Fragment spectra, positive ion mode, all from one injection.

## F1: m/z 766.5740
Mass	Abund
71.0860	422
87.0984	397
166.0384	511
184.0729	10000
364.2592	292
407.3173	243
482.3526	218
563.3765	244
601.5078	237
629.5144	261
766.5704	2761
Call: Level 3: PC O-36:5 | C44H80NO7P | [M+H]+. Eluted at 415 s.
Fragment ions: m/z 766.5704 C44H81NO7P+ precursor | m/z 184.0729 C5H15NO4P+ | m/z 71.0860 C5H11+

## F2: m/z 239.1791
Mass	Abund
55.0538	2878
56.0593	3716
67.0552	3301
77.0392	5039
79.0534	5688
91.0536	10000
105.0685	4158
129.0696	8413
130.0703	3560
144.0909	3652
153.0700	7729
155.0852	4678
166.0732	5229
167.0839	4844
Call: The ion is C18H23+. Eluted at 415 s.
Fragment ions: m/z 155.0852 C12H11+ | m/z 153.0700 C12H9+ | m/z 129.0696 C10H9+ | m/z 91.0536 C7H7+ | m/z 79.0534 C6H7+ | m/z 77.0392 C6H5+ | m/z 55.0538 C4H7+

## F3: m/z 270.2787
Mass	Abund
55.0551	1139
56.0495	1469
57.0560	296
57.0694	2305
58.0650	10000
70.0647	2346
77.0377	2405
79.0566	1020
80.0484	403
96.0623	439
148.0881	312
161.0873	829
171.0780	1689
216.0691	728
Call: The ion is C17H36NO+. Eluted at 416 s.
Fragment ions: m/z 70.0647 C4H8N+ | m/z 58.0650 C3H8N+ | m/z 57.0694 C4H9+ | m/z 56.0495 C3H6N+ | m/z 55.0551 C4H7+

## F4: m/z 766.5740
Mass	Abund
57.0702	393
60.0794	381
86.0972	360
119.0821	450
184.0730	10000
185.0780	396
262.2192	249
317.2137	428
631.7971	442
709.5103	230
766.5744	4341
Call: ether phosphatidylcholine; PC O-36:5; C44H80NO7P; [M+H]+. Eluted at 416 s.
Fragment ions: m/z 766.5744 C44H81NO7P+ precursor | m/z 184.0730 C5H15NO4P+

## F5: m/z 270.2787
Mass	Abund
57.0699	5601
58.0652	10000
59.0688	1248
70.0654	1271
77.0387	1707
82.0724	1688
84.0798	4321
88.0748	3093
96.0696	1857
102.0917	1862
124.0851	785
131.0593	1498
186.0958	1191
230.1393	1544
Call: The ion is C17H36NO+. Eluted at 417 s.
Fragment ions: m/z 102.0917 C5H12NO+ | m/z 88.0748 C4H10NO+ | m/z 84.0798 C5H10N+ | m/z 70.0654 C4H8N+ | m/z 58.0652 C3H8N+ | m/z 57.0699 C4H9+

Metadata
Source: Tunicata
Acquired on: 6545 Q-TOF LC/MS
Preparation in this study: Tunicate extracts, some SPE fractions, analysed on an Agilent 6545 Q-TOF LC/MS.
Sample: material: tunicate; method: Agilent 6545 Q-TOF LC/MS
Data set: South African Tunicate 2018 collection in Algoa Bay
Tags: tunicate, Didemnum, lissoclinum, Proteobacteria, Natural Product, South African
